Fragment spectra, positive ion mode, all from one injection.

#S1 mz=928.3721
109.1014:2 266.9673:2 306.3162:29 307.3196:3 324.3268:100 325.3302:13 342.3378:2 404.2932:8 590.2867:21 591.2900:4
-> No confident match or formula. Retention 419 s.

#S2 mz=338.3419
109.1015:26[C8H13+] 111.1171:27[C8H15+] 121.1014:20[C9H13+] 123.1171:18[C9H15+] 135.1171:33[C10H15+] 149.1328:26[C11H17+] 163.1485:19[C12H19+] 303.3054:57[C22H39+ (loss of H2O + NH3)] 321.3160:57[C22H41O+ (loss of NH3)] 338.3425:100[C22H44NO+ (precursor)]
-> Ion C22H44NO+, likely [M+H]+ of C22H43NO; structure open. Confidence 0.95. Retention 536 s.

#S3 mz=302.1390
120.0811:39[C8H10N+] 131.0497:11[C9H7O+] 172.0762:23[C11H10NO+] 214.0863:13[C13H12NO2+ (loss of C4H8O2)] 228.1387:14[C15H18NO+ (loss of C2H2O3)] 238.1233:44[C16H16NO+ (loss of CH2O2 + H2O)] 240.1389:13[C16H18NO+ (loss of CH2O3)] 256.1338:100[C16H18NO2+ (loss of CH2O2)] 284.1286:15[C17H18NO3+ (loss of H2O)] 302.1392:57[C17H20NO4+ (precursor)]
-> Composition C17H20NO4+; not identified further. Confidence 1.00. Retention 339 s.

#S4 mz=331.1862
132.1022:33[C6H14NO2+] 141.0186:11[C6H5O4+] 155.0706:9[C8H11O3+] 184.0973:31[C9H14NO3+] 240.0872:9 250.1444:33[C14H20NO3+ (loss of CH7NO3)] 268.1550:100[C14H22NO4+ (loss of CH5NO2)] 269.1584:10 296.1499:9[C15H22NO5+ (loss of H2O + NH3)] 314.1605:62[C15H24NO6+ (loss of NH3)]
-> Composition C15H27N2O6+; not identified further. Class: Carboxylic acids and derivatives. Confidence 1.00. Retention 341 s.

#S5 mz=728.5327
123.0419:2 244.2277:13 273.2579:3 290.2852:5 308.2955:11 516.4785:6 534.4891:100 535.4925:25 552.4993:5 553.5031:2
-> No annotation. Retention 491 s.

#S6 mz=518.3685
310.3109:74[C20H40NO+] 324.3266:68[C21H42NO+] 328.3217:62[C20H42NO2+] 342.3372:43[C21H44NO2+] 352.3216:25[C22H42NO2+] 407.3401:100[C25H45NO3+•] 408.3436:29 482.3477:25[C27H48NO6+ (loss of 2 H2O)] 500.3587:66[C27H50NO7+ (loss of H2O)] 518.3698:94[C27H52NO8+ (precursor)]
-> Ion C27H52NO8+, likely [M+H]+ of C27H51NO8; structure open. Confidence 0.82. Retention 410 s.

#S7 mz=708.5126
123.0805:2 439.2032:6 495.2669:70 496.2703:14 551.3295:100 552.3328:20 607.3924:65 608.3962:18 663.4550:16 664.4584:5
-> No annotation. Retention 517 s.

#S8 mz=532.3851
324.3267:84[C21H42NO+] 342.3375:55[C21H44NO2+] 348.3268:11[C23H42NO+] 366.3373:34[C23H44NO2+] 384.3479:20[C23H46NO3+] 421.3558:100[C26H47NO3+•] 422.3594:17 496.3643:21[C28H50NO6+ (loss of 2 H2O)] 514.3747:49[C28H52NO7+ (loss of H2O)] 532.3852:54[C28H54NO8+ (precursor)]
-> Ion C28H54NO8+, likely [M+H]+ of C28H53NO8; structure open. Confidence 0.82. Retention 422 s.

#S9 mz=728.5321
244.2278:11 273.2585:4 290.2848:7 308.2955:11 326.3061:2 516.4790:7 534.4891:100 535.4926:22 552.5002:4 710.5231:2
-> Unassigned. Retention 485 s.

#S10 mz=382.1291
120.0811:100[C8H10N+] 129.0701:16[C10H9+] 166.0866:58[C9H12NO2+] 189.0549:16[C11H9O3+] 246.1283:35[C18H16N+] 272.1076:47[C19H14NO+] 274.1231:38[C19H16NO+] 290.1183:24[C19H16NO2+ (loss of C2H4O4)] 318.1133:46[C20H16NO3+ (loss of CH2O2 + H2O)] 336.1237:37[C20H18NO4+ (loss of CH2O2)]
-> Composition C21H20NO6+; not identified further. Class: Carboxylic acids and derivatives. Confidence 0.98. Retention 332 s.

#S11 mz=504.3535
310.3111:100[C20H40NO+] 311.3145:17 328.3216:74[C20H42NO2+] 329.3250:13 352.3218:31[C22H42NO2+] 370.3320:22[C22H44NO3+] 393.3246:32[C24H43NO3+•] 468.3328:20[C26H46NO6+ (loss of 2 H2O)] 486.3436:35[C26H48NO7+ (loss of H2O)] 504.3541:77[C26H50NO8+ (precursor)]
-> Ion C26H50NO8+; neutral C26H49NO8, RDBE 3; structure open. Retention 411 s.

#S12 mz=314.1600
132.1022:50[C6H14NO2+] 141.0185:34[C6H5O4+] 155.0706:23[C8H11O3+] 184.0972:16[C9H14NO3+] 200.0921:18[C9H14NO4+] 212.0922:9[C10H14NO4+] 222.1494:24[C13H20NO2+ (loss of C2H4O4)] 224.1651:12[C13H22NO2+ (loss of C2H2O4)] 250.1443:55[C14H20NO3+ (loss of CH2O2 + H2O)] 268.1549:100[C14H22NO4+ (loss of CH2O2)]
-> Composition C15H24NO6+; not identified further. Confidence 1.00. Retention 340 s.

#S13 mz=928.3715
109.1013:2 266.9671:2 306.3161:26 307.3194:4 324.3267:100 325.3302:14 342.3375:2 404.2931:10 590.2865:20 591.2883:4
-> Not annotated. Retention 424 s.

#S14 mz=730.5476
244.2278:12[C14H30NO2+] 292.3005:9[C20H38N+] 310.3112:12[C20H40NO+] 311.3143:1 518.4944:7[C34H64NO2+] 519.4981:2 536.5049:100[C34H66NO3+] 537.5082:23 554.5156:4[C34H68NO4+] 712.5378:2
-> Ion C40H76NO10+, likely [M+H]+ of C40H75NO10; structure open. Confidence 0.94. Retention 530 s.
Possible structures for C40H75NO10 [M+H]+ (probability): CCCCCCC=CCCCCCCCCCC(O)C(COC1OC(C(=O)O)C(O)C(O)C1O)NC(=O)C(O)CCCCCCCCCCCC, p=0.45; something else, p=0.55

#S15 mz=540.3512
123.0418:2 123.0805:2 157.0112:3[C4H6NaO5+] 199.0219:2 364.3193:69[C21H43NNaO2+] 365.3227:10 406.3300:46[C23H45NNaO3+] 407.3333:9 504.3297:2 540.3517:100[C27H51NNaO8+ (precursor)]
-> Ion C27H51NNaO8+, likely [M+Na]+ of C27H51NO8; structure open. Confidence 0.99. Retention 416 s.

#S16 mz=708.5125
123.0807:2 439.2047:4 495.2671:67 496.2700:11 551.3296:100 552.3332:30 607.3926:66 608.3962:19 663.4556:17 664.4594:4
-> No confident match or formula. Retention 507 s.

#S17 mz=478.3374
284.2954:100[C18H38NO+] 285.2986:12 302.3060:76[C18H40NO2+] 303.3095:11 326.3062:31[C20H40NO2+] 344.3165:20[C20H42NO3+] 367.3090:36 442.3170:23[C24H44NO6+ (loss of 2 H2O)] 460.3277:37[C24H46NO7+ (loss of H2O)] 478.3384:73[C24H48NO8+ (precursor)]
-> Composition C24H48NO8+; not identified further. Confidence 0.96. Retention 384 s.

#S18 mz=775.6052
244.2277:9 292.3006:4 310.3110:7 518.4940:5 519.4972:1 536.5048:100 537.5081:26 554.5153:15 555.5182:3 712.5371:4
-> Unassigned. Retention 530 s.

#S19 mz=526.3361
157.0113:3 199.0219:2 350.3038:75[C20H41NNaO2+] 351.3071:10 392.3144:51[C22H43NNaO3+] 393.3174:8 428.3150:1 490.3150:2 508.3263:2 526.3362:100[C26H49NNaO8+ (precursor)]
-> Ion C26H49NNaO8+, likely [M+Na]+ of C26H49NO8; structure open. Confidence 0.99. Retention 397 s.

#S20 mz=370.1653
120.0811:69[C8H10N+] 121.0651:4 121.0844:4 145.0651:15[C10H9O+] 173.0601:36[C11H9O2+] 180.1023:35[C10H14NO2+] 292.1339:100[C19H18NO2+ (loss of C2H6O3)] 293.1373:11 320.1290:10[C20H18NO3+ (loss of CH6O2)] 352.1550:6[C21H22NO4+ (loss of H2O)]
-> Composition C21H24NO5+; not identified further. Confidence 1.00. Retention 333 s.

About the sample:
Organism: Novosphingobium sp. CF614
MS platform: Q Exactive
Strain: Novosphingobium sp. CF614
Extract: methanol-water (1:1)
Medium: R2A
Method: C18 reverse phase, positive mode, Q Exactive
Material: culture supernatant
Project: Populus trees 153 microbial isolates
Tags: Populus tree, Plant-microbiome
Repository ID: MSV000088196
